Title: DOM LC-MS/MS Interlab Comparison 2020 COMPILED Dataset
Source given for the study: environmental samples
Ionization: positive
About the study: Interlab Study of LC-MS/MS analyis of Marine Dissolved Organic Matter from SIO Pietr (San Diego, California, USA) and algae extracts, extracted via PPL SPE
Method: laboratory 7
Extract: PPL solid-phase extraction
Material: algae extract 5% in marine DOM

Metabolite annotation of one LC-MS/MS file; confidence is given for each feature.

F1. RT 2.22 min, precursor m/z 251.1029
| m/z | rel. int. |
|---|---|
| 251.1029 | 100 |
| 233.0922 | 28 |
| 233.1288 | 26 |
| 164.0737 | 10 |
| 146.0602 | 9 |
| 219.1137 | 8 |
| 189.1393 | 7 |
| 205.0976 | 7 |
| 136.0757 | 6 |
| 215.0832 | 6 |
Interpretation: The ion is C12H15N2O4+.
Assigned peaks: 251.1029: C12H15N2O4+ precursor | 233.0922: C12H13N2O3+ loss of H2O | 215.0832: C12H11N2O2+ loss of 2 H2O | 205.0976: C11H13N2O2+ loss of CH2O2 | 146.0602: C9H8NO+ loss of C3H7NO3 | 136.0757: C8H10NO+ loss of C4H5NO3

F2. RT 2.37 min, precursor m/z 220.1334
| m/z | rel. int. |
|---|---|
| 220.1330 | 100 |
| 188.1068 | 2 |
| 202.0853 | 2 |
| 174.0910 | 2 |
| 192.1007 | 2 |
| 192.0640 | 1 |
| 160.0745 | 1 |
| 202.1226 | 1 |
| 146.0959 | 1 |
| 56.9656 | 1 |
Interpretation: The ion is C13H18NO2+.
Assigned peaks: 220.1330: C13H18NO2+ precursor | 202.1226: C13H16NO+ loss of H2O | 188.1068: C12H14NO+ loss of CH4O | 174.0910: C11H12NO+ loss of C2H6O | 146.0959: C10H12N+ loss of C3H6O2

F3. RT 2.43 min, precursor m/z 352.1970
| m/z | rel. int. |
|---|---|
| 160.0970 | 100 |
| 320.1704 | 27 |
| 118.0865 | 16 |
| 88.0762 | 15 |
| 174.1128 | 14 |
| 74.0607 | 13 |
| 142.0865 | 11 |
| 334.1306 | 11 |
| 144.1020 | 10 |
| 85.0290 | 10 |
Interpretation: C15H30NO8+; most likely C15H29NO8 as [M+H]+. No structure assigned. Class: Organooxygen compounds.
Assigned peaks: 320.1704: C14H26NO7+ loss of CH4O | 174.1128: C8H16NO3+ loss of C7H14O5 | 160.0970: C7H14NO3+ loss of C8H16O5 | 144.1020: C7H14NO2+ | 142.0865: C7H12NO2+ | 118.0865: C5H12NO2+ | 88.0762: C4H10NO+ | 85.0290: C4H5O2+ | 74.0607: C3H8NO+

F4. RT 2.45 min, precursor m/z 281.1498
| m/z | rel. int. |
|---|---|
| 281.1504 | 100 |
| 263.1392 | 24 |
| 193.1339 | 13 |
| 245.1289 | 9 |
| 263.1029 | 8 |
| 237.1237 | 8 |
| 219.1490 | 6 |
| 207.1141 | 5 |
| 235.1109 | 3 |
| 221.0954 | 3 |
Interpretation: The ion is C14H21N2O4+.
Assigned peaks: 281.1504: C14H21N2O4+ precursor | 263.1392: C14H19N2O3+ loss of H2O | 245.1289: C14H17N2O2+ loss of 2 H2O | 237.1237: C12H17N2O3+ loss of C2H4O | 219.1490: C13H19N2O+ loss of CH2O3 | 207.1141: C11H15N2O2+ loss of C3H6O2 | 193.1339: C11H17N2O+ loss of C3H4O3

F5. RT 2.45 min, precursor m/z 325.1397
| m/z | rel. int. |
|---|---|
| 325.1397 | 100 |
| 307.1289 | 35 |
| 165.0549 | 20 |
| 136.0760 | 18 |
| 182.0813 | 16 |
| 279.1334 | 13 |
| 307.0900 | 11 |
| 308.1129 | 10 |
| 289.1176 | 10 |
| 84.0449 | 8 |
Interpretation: C15H21N2O6+; most likely C15H20N2O6 as [M+H]+. No structure assigned. Class: Carboxylic acids and derivatives.
Assigned peaks: 325.1397: C15H21N2O6+ precursor | 308.1129: C15H18NO6+ loss of NH3 | 307.1289: C15H19N2O5+ loss of H2O | 182.0813: C9H12NO3+ loss of C6H9NO3 | 165.0549: C9H9O3+ loss of C6H12N2O3 | 136.0760: C8H10NO+ loss of C7H11NO5 | 84.0449: C4H6NO+

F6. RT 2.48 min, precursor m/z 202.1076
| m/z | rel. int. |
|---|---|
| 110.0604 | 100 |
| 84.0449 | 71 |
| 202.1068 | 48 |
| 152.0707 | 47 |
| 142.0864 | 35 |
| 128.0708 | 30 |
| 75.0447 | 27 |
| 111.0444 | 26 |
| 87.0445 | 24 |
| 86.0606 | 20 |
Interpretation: The ion is C9H16NO4+.
Assigned peaks: 202.1068: C9H16NO4+ precursor | 152.0707: C8H10NO2+ loss of CH6O2 | 142.0864: C7H12NO2+ loss of C2H4O2 | 128.0708: C6H10NO2+ loss of C3H6O2 | 111.0444: C6H7O2+ loss of C3H9NO2 | 110.0604: C6H8NO+ loss of C3H8O3 | 87.0445: C4H7O2+ loss of C5H9NO2 | 86.0606: C4H8NO+ loss of C5H8O3 | 84.0449: C4H6NO+ loss of C5H10O3 | 75.0447: C3H7O2+ loss of C6H9NO2

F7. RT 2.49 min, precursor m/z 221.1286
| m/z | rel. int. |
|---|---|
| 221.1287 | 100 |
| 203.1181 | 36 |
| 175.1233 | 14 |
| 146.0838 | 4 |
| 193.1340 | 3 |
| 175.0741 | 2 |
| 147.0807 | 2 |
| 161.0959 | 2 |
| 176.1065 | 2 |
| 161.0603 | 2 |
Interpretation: C12H17N2O2+; most likely C12H16N2O2 as [M+H]+. No structure assigned.
Assigned peaks: 221.1287: C12H17N2O2+ precursor | 203.1181: C12H15N2O+ loss of H2O | 193.1340: C11H17N2O+ loss of CO | 175.1233: C11H15N2+ loss of CH2O2 | 161.0959: C11H13O+ loss of CH4N2O | 161.0603: C10H9O2+ loss of C2H8N2 | 147.0807: C10H11O+ loss of C2H6N2O

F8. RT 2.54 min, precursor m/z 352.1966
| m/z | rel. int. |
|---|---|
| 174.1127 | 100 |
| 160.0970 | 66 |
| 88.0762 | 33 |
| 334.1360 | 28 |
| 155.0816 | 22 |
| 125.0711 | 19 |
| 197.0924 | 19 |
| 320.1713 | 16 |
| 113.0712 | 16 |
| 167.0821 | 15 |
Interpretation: C15H30NO8+; most likely C15H29NO8 as [M+H]+. No structure assigned. Class: Organooxygen compounds.
Assigned peaks: 320.1713: C14H26NO7+ loss of CH4O | 174.1127: C8H16NO3+ loss of C7H14O5 | 160.0970: C7H14NO3+ loss of C8H16O5 | 88.0762: C4H10NO+

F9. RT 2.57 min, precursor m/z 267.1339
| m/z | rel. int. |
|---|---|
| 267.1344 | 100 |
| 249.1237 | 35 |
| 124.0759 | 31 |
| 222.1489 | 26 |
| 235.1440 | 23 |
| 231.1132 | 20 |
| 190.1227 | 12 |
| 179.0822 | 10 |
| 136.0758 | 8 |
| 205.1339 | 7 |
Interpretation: The ion is C13H19N2O4+.
Assigned peaks: 267.1344: C13H19N2O4+ precursor | 249.1237: C13H17N2O3+ loss of H2O | 231.1132: C13H15N2O2+ loss of 2 H2O | 205.1339: C12H17N2O+ loss of CH2O3 | 190.1227: C12H16NO+ loss of CH3NO3 | 179.0822: C9H11N2O2+ loss of C4H8O2 | 136.0758: C8H10NO+ loss of C5H9NO3 | 124.0759: C7H10NO+ loss of C6H9NO3

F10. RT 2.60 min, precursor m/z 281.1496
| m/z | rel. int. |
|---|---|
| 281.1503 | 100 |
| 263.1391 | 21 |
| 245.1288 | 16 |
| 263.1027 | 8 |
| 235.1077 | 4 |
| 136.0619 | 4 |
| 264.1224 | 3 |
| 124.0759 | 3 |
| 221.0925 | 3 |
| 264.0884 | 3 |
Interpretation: The ion is C14H21N2O4+.
Assigned peaks: 281.1503: C14H21N2O4+ precursor | 263.1391: C14H19N2O3+ loss of H2O | 245.1288: C14H17N2O2+ loss of 2 H2O | 235.1077: C12H15N2O3+ loss of C2H6O | 221.0925: C11H13N2O3+ loss of C3H8O | 124.0759: C7H10NO+ loss of C7H11NO3

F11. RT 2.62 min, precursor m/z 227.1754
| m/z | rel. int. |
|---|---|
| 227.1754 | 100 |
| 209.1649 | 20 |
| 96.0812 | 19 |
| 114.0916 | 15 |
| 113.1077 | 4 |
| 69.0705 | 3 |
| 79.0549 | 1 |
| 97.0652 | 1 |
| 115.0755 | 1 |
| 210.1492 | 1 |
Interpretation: The ion is C12H23N2O2+.
Assigned peaks: 227.1754: C12H23N2O2+ precursor | 209.1649: C12H21N2O+ loss of H2O | 114.0916: C6H12NO+ loss of C6H11NO | 113.1077: C6H13N2+ loss of C6H10O2 | 97.0652: C6H9O+ loss of C6H14N2O | 96.0812: C6H10N+ loss of C6H13NO2 | 79.0549: C6H7+ loss of C6H16N2O2 | 69.0705: C5H9+ loss of C7H14N2O2

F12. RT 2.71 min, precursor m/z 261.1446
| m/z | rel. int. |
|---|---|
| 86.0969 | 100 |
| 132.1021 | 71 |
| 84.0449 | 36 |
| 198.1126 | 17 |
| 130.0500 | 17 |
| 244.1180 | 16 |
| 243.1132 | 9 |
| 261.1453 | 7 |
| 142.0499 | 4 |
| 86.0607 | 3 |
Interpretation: [M+H]+, C11H20N2O5, CC(C)CC(N=C(O)CCC(N)C(=O)O)C(=O)O, gamma-Glutamylleucine [level 2] A positional isomer or stereoisomer could give the same spectrum.
Assigned peaks: 261.1453: C11H21N2O5+ precursor | 244.1180: C11H18NO5+ loss of NH3 | 198.1126: C10H16NO3+ loss of CH5NO2 | 142.0499: C6H8NO3+ loss of C5H13NO2 | 132.1021: C6H14NO2+ loss of C5H7NO3 | 130.0500: C5H8NO3+ loss of C6H13NO2 | 86.0969: C5H12N+ loss of C6H9NO5 | 86.0607: C4H8NO+ loss of C7H13NO4 | 84.0449: C4H6NO+ loss of C7H15NO4

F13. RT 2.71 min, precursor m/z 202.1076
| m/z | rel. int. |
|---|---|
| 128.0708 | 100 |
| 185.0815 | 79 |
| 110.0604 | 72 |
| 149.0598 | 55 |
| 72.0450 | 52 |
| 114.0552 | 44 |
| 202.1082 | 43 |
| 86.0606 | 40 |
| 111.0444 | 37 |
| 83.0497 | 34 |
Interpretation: The ion is C9H16NO4+.
Assigned peaks: 202.1082: C9H16NO4+ precursor | 185.0815: C9H13O4+ loss of NH3 | 149.0598: C9H9O2+ loss of 2 H2O + NH3 | 128.0708: C6H10NO2+ loss of C3H6O2 | 114.0552: C5H8NO2+ loss of C4H8O2 | 111.0444: C6H7O2+ loss of C3H9NO2 | 110.0604: C6H8NO+ loss of C3H8O3 | 86.0606: C4H8NO+ loss of C5H8O3 | 83.0497: C5H7O+ loss of C4H9NO3 | 72.0450: C3H6NO+ loss of C6H10O3

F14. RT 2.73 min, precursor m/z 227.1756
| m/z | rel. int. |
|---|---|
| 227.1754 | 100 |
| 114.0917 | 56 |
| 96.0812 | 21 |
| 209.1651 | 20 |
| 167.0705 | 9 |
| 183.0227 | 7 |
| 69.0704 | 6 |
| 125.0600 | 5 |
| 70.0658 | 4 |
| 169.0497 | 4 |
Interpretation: The ion is C12H23N2O2+.
Assigned peaks: 227.1754: C12H23N2O2+ precursor | 209.1651: C12H21N2O+ loss of H2O | 125.0600: C7H9O2+ loss of C5H14N2 | 114.0917: C6H12NO+ loss of C6H11NO | 96.0812: C6H10N+ loss of C6H13NO2 | 70.0658: C4H8N+ loss of C8H15NO2 | 69.0704: C5H9+ loss of C7H14N2O2

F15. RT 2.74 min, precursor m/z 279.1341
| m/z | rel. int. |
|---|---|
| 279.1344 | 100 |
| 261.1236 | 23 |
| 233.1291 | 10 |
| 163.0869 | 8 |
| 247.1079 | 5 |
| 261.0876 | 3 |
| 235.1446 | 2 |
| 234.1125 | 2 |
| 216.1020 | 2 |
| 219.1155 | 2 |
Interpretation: The ion is C14H19N2O4+.
Assigned peaks: 279.1344: C14H19N2O4+ precursor | 261.1236: C14H17N2O3+ loss of H2O | 247.1079: C13H15N2O3+ loss of CH4O | 235.1446: C13H19N2O2+ loss of CO2 | 234.1125: C13H16NO3+ loss of CH3NO | 233.1291: C13H17N2O2+ loss of CH2O2 | 216.1020: C13H14NO2+ loss of CH5NO2 | 163.0869: C9H11N2O+ loss of C5H8O3

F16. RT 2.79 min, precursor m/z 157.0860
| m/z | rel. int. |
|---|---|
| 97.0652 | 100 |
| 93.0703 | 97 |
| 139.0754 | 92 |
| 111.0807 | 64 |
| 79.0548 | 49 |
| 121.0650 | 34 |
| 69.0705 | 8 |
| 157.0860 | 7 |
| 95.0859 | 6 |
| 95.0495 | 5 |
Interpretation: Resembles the [M+H]+ spectrum of Terrein (CC=CC1=CC(=O)C(O)C1O, m/z 155.0703); the precursor differs by +H2. That gives C8H12O3 ([M+H]+). The formula is firmer than the structure.
Assigned peaks: 157.0860: C8H13O3+ precursor | 139.0754: C8H11O2+ loss of H2O | 121.0650: C8H9O+ loss of 2 H2O | 111.0807: C7H11O+ loss of CH2O2 | 97.0652: C6H9O+ loss of C2H4O2 | 95.0859: C7H11+ loss of CH2O3 | 95.0495: C6H7O+ loss of C2H6O2 | 93.0703: C7H9+ loss of CH2O2 + H2O | 79.0548: C6H7+ loss of C2H6O3

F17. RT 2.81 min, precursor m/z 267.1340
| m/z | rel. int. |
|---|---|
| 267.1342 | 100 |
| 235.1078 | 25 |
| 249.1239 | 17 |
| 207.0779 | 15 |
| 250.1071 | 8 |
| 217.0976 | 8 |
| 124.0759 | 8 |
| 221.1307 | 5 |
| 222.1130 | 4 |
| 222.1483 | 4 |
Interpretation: The ion is C13H19N2O4+.
Assigned peaks: 267.1342: C13H19N2O4+ precursor | 249.1239: C13H17N2O3+ loss of H2O | 235.1078: C12H15N2O3+ loss of CH4O | 222.1130: C12H16NO3+ loss of CH3NO | 217.0976: C12H13N2O2+ loss of CH6O2 | 207.0779: C10H11N2O3+ loss of C3H8O | 124.0759: C7H10NO+ loss of C6H9NO3

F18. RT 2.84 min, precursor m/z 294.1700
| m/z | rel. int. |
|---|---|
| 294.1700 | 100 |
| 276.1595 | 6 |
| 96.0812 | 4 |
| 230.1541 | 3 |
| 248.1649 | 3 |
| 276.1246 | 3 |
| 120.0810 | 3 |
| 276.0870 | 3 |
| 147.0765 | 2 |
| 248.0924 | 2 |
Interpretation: The ion is C16H24NO4+.
Assigned peaks: 294.1700: C16H24NO4+ precursor | 276.1595: C16H22NO3+ loss of H2O | 248.1649: C15H22NO2+ loss of CH2O2 | 230.1541: C15H20NO+ loss of CH2O2 + H2O | 120.0810: C8H10N+ loss of C8H14O4 | 96.0812: C6H10N+ loss of C10H14O4

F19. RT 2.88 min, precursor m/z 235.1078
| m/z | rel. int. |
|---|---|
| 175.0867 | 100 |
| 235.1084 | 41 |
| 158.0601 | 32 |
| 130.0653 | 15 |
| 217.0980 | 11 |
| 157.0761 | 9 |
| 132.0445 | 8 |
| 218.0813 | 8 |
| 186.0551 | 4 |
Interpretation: The ion is C12H15N2O3+.
Assigned peaks: 235.1084: C12H15N2O3+ precursor | 218.0813: C12H12NO3+ loss of NH3 | 217.0980: C12H13N2O2+ loss of H2O | 175.0867: C10H11N2O+ loss of C2H4O2 | 158.0601: C10H8NO+ loss of C2H7NO2 | 157.0761: C10H9N2+ loss of C2H6O3 | 132.0445: C8H6NO+ loss of C4H9NO2 | 130.0653: C9H8N+ loss of C3H7NO3

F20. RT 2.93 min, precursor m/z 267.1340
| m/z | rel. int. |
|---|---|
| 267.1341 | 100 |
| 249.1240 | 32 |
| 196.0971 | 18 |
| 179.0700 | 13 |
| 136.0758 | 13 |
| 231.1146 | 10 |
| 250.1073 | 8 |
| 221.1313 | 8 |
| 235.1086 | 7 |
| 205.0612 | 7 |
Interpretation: The ion is C13H19N2O4+.
Chance of each structure for C13H18N2O4 [M+H]+: jenamidine B, CC(=CC(C)O)C1=CC(=O)N2CCCC(=O)C2(O)N1 8% | 2-(4-aminobutanoylamino)-3-(4-hydroxyphenyl)propanoic acid, NCCCC(=O)NC(Cc1ccc(O)cc1)C(=O)O 6% | not listed 86%
Assigned peaks: 267.1341: C13H19N2O4+ precursor | 250.1073: C13H16NO4+ loss of NH3 | 249.1240: C13H17N2O3+ loss of H2O | 235.1086: C12H15N2O3+ loss of CH4O | 205.0612: C10H9N2O3+ loss of C3H10O | 196.0971: C10H14NO3+ loss of C3H5NO | 179.0700: C10H11O3+ loss of C3H8N2O | 136.0758: C8H10NO+ loss of C5H9NO3

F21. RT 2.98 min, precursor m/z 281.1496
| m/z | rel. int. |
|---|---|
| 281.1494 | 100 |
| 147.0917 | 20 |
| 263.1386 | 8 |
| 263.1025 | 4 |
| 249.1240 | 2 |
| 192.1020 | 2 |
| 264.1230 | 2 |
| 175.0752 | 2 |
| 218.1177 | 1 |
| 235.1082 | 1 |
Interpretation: The ion is C14H21N2O4+.
Assigned peaks: 281.1494: C14H21N2O4+ precursor | 264.1230: C14H18NO4+ loss of NH3 | 249.1240: C13H17N2O3+ loss of CH4O | 235.1082: C12H15N2O3+ loss of C2H6O | 218.1177: C13H16NO2+ loss of CH5NO2 | 192.1020: C11H14NO2+ loss of C3H7NO2 | 175.0752: C11H11O2+ loss of C3H10N2O2 | 147.0917: C9H11N2+ loss of C5H10O4

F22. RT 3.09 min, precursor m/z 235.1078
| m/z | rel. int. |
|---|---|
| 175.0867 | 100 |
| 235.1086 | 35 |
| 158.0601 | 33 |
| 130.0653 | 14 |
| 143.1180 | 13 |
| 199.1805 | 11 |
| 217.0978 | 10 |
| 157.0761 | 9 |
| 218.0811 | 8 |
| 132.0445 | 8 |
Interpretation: C12H15N2O3+; most likely C12H14N2O3 as [M+H]+. No structure assigned.
Chance of each structure for C12H14N2O3 [M+H]+: COC(=O)C(N)CC1C(=O)Nc2ccccc21 (in silico) 15% | COC(=O)CC1c2ccccc2NC(=O)C1N 5% | COC(=O)C1CC2c3ccccc3NOC2N1 5% | COC(=O)C1CC2(O)c3ccccc3NC2N1 5% | not listed 70%
Assigned peaks: 235.1086: C12H15N2O3+ precursor | 218.0811: C12H12NO3+ loss of NH3 | 217.0978: C12H13N2O2+ loss of H2O | 175.0867: C10H11N2O+ loss of C2H4O2 | 158.0601: C10H8NO+ loss of C2H7NO2 | 157.0761: C10H9N2+ loss of C2H6O3 | 132.0445: C8H6NO+ loss of C4H9NO2 | 130.0653: C9H8N+ loss of C3H7NO3

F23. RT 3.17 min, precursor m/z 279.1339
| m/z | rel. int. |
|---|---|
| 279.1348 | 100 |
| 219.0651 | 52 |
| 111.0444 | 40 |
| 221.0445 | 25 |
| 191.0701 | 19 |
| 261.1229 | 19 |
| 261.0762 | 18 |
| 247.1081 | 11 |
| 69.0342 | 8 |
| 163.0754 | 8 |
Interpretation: The ion is C14H19N2O4+.
Assigned peaks: 279.1348: C14H19N2O4+ precursor | 247.1081: C13H15N2O3+ loss of CH4O | 219.0651: C12H11O4+ loss of C2H8N2 | 191.0701: C11H11O3+ loss of C3H8N2O | 163.0754: C10H11O2+ loss of C4H8N2O2 | 111.0444: C6H7O2+ loss of C8H12N2O2 | 69.0342: C4H5O+

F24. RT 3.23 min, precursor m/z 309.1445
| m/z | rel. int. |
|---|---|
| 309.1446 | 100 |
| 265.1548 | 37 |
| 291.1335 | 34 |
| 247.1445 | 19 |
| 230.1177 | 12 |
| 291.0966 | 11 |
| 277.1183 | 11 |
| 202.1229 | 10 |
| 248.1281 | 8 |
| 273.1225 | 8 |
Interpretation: The ion is C15H21N2O5+.
Assigned peaks: 309.1446: C15H21N2O5+ precursor | 277.1183: C14H17N2O4+ loss of CH4O | 265.1548: C14H21N2O3+ loss of CO2 | 248.1281: C14H18NO3+ loss of CH3NO2 | 247.1445: C14H19N2O2+ loss of CH2O3 | 230.1177: C14H16NO2+ loss of CH5NO3 | 202.1229: C13H16NO+ loss of C2H5NO4

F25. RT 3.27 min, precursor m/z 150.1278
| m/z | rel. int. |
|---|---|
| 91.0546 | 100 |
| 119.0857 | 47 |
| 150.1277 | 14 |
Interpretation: The ion is C10H16N+.
Assigned peaks: 150.1277: C10H16N+ precursor | 119.0857: C9H11+ loss of CH5N | 91.0546: C7H7+ loss of C3H9N

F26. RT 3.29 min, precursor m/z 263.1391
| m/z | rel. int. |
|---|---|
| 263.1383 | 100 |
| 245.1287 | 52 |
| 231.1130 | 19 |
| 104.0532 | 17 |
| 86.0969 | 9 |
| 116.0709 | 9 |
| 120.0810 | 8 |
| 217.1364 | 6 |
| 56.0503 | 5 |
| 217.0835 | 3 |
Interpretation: The ion is C14H19N2O3+.
Assigned peaks: 263.1383: C14H19N2O3+ precursor | 245.1287: C14H17N2O2+ loss of H2O | 231.1130: C13H15N2O2+ loss of CH4O | 120.0810: C8H10N+ loss of C6H9NO3 | 116.0709: C5H10NO2+ loss of C9H9NO | 86.0969: C5H12N+ loss of C9H7NO3 | 56.0503: C3H6N+

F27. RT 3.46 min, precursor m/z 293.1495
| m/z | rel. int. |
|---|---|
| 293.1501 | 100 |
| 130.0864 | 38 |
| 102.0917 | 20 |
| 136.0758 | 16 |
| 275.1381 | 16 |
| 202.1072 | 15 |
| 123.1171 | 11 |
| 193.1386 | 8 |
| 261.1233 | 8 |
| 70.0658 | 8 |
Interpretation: The ion is C15H21N2O4+.
Assigned peaks: 293.1501: C15H21N2O4+ precursor | 261.1233: C14H17N2O3+ loss of CH4O | 202.1072: C9H16NO4+ loss of C6H5N | 136.0758: C8H10NO+ loss of C7H11NO3 | 130.0864: C6H12NO2+ loss of C9H9NO2 | 123.1171: C9H15+ loss of C6H6N2O4 | 102.0917: C5H12NO+ loss of C10H9NO3 | 70.0658: C4H8N+

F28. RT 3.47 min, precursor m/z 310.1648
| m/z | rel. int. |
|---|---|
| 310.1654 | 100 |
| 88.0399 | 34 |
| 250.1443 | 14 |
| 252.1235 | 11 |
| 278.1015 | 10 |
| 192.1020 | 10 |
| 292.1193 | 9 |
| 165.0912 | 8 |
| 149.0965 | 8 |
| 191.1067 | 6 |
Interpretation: The ion is C16H24NO5+.
Assigned peaks: 310.1654: C16H24NO5+ precursor | 252.1235: C13H18NO4+ loss of C3H6O | 250.1443: C14H20NO3+ loss of C2H4O2 | 192.1020: C11H14NO2+ loss of C5H10O3 | 191.1067: C12H15O2+ loss of C4H9NO3 | 165.0912: C10H13O2+ loss of C6H11NO3 | 149.0965: C10H13O+ loss of C6H11NO4 | 88.0399: C3H6NO2+

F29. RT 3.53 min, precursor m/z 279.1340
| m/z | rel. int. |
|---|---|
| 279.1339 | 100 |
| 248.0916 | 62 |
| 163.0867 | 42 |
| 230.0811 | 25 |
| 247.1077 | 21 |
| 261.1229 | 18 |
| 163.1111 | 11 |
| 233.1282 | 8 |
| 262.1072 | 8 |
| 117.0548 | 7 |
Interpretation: The ion is C14H19N2O4+.
Assigned peaks: 279.1339: C14H19N2O4+ precursor | 248.0916: C13H14NO4+ loss of CH5N | 247.1077: C13H15N2O3+ loss of CH4O | 233.1282: C13H17N2O2+ loss of CH2O2 | 230.0811: C13H12NO3+ loss of CH7NO | 163.0867: C9H11N2O+ loss of C5H8O3 | 117.0548: C5H9O3+ loss of C9H10N2O

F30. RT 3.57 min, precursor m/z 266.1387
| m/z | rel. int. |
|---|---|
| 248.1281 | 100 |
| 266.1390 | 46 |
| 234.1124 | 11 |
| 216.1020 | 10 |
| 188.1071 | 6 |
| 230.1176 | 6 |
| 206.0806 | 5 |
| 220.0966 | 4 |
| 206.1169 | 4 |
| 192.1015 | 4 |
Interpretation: The ion is C14H20NO4+.
Assigned peaks: 266.1390: C14H20NO4+ precursor | 248.1281: C14H18NO3+ loss of H2O | 234.1124: C13H16NO3+ loss of CH4O | 230.1176: C14H16NO2+ loss of 2 H2O | 220.0966: C12H14NO3+ loss of C2H6O | 216.1020: C13H14NO2+ loss of CH6O2 | 188.1071: C12H14NO+ loss of C2H6O3

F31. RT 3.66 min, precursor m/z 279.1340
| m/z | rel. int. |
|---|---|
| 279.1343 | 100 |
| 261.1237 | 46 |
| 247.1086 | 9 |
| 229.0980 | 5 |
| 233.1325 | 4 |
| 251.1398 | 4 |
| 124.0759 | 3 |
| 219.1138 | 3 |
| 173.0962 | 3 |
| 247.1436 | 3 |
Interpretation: The ion is C14H19N2O4+.
Assigned peaks: 279.1343: C14H19N2O4+ precursor | 261.1237: C14H17N2O3+ loss of H2O | 251.1398: C13H19N2O3+ loss of CO | 247.1086: C13H15N2O3+ loss of CH4O | 229.0980: C13H13N2O2+ loss of CH6O2 | 219.1138: C12H15N2O2+ loss of C2H4O2 | 173.0962: C12H13O+ loss of C2H6N2O3 | 124.0759: C7H10NO+ loss of C7H9NO3

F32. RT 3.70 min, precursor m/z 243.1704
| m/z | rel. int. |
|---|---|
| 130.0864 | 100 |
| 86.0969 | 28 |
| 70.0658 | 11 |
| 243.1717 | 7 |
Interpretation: C12H23N2O3+; most likely C12H22N2O3 as [M+H]+. No structure assigned.
Chance of each structure for C12H22N2O3 [M+H]+: CCC(C)C(N)C(=O)N1CCCC1C(=O)OC (in silico) 13% | not listed 87%
Assigned peaks: 243.1717: C12H23N2O3+ precursor | 130.0864: C6H12NO2+ loss of C6H11NO | 86.0969: C5H12N+ loss of C7H11NO3 | 70.0658: C4H8N+ loss of C8H15NO3

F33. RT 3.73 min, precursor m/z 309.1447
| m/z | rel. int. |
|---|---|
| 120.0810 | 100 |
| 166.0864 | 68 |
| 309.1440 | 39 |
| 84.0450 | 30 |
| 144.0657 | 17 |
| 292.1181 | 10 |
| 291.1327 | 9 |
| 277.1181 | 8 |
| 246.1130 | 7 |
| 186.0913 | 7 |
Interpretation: The ion is C15H21N2O5+. Class: Carboxylic acids and derivatives.
Assigned peaks: 309.1440: C15H21N2O5+ precursor | 292.1181: C15H18NO5+ loss of NH3 | 246.1130: C14H16NO3+ loss of CH5NO2 | 186.0913: C12H12NO+ loss of C3H9NO4 | 166.0864: C9H12NO2+ loss of C6H9NO3 | 144.0657: C6H10NO3+ loss of C9H11NO2 | 120.0810: C8H10N+ loss of C7H11NO5 | 84.0450: C4H6NO+

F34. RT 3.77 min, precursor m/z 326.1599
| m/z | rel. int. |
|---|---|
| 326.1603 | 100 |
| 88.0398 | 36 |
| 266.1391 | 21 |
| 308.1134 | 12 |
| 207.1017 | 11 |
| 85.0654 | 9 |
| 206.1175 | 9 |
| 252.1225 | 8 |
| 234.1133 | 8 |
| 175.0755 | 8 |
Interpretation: The ion is C16H24NO6+.
Assigned peaks: 326.1603: C16H24NO6+ precursor | 266.1391: C14H20NO4+ loss of C2H4O2 | 234.1133: C13H16NO3+ loss of C3H8O3 | 207.1017: C12H15O3+ loss of C4H9NO3 | 206.1175: C12H16NO2+ loss of C4H8O4 | 175.0755: C11H11O2+ loss of C5H13NO4 | 88.0398: C3H6NO2+ | 85.0654: C5H9O+

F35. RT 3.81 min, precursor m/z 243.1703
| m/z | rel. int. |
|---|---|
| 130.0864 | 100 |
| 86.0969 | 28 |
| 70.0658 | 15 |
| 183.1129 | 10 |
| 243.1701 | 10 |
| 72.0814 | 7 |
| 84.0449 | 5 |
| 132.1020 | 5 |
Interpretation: C12H23N2O3+; most likely C12H22N2O3 as [M+H]+. No structure assigned. Class: Carboxylic acids and derivatives.
Assigned peaks: 243.1701: C12H23N2O3+ precursor | 183.1129: C9H15N2O2+ loss of C3H8O | 132.1020: C6H14NO2+ loss of C6H9NO | 130.0864: C6H12NO2+ loss of C6H11NO | 86.0969: C5H12N+ loss of C7H11NO3 | 84.0449: C4H6NO+ loss of C8H17NO2 | 72.0814: C4H10N+ loss of C8H13NO3 | 70.0658: C4H8N+ loss of C8H15NO3

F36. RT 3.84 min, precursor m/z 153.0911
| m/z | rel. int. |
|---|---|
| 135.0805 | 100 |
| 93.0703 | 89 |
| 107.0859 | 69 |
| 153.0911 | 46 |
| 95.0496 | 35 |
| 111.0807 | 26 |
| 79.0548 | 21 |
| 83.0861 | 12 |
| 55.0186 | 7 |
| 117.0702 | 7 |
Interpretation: The ion is C9H13O2+. Possibly formed in the source.
Assigned peaks: 153.0911: C9H13O2+ precursor | 135.0805: C9H11O+ loss of H2O | 117.0702: C9H9+ loss of 2 H2O | 111.0807: C7H11O+ loss of C2H2O | 107.0859: C8H11+ loss of CH2O2 | 95.0496: C6H7O+ loss of C3H6O | 93.0703: C7H9+ loss of C2H4O2 | 83.0861: C6H11+ loss of C3H2O2 | 79.0548: C6H7+ loss of C3H6O2 | 55.0186: C3H3O+ loss of C6H10O

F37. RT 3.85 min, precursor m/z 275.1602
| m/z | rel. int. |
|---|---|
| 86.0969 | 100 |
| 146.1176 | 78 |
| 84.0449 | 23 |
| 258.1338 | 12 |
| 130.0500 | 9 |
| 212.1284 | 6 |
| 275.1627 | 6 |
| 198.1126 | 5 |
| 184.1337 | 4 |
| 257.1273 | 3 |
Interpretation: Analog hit: gamma-Glutamylleucine | CC(C)CC(N=C(O)CCC(N)C(=O)O)C(=O)O | [M+H]+ | delta +14.0157 | +CH2. That gives C12H22N2O5 ([M+H]+). Most simply one more CH2 (methylated form or homolog), position undetermined.
Assigned peaks: 275.1627: C12H23N2O5+ precursor | 258.1338: C12H20NO5+ loss of NH3 | 212.1284: C11H18NO3+ loss of CH5NO2 | 198.1126: C10H16NO3+ loss of C2H7NO2 | 184.1337: C10H18NO2+ loss of C2H5NO3 | 146.1176: C7H16NO2+ loss of C5H7NO3 | 130.0500: C5H8NO3+ loss of C7H15NO2 | 86.0969: C5H12N+ loss of C7H11NO5 | 84.0449: C4H6NO+ loss of C8H17NO4

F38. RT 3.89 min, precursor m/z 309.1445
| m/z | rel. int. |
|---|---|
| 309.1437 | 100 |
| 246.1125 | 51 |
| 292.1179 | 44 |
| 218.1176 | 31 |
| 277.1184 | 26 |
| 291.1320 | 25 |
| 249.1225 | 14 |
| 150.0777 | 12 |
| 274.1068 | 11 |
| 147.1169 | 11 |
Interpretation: The ion is C15H21N2O5+.
Assigned peaks: 309.1437: C15H21N2O5+ precursor | 277.1184: C14H17N2O4+ loss of CH4O | 246.1125: C14H16NO3+ loss of CH5NO2 | 218.1176: C13H16NO2+ loss of C2H5NO3 | 147.1169: C11H15+ loss of C4H6N2O5
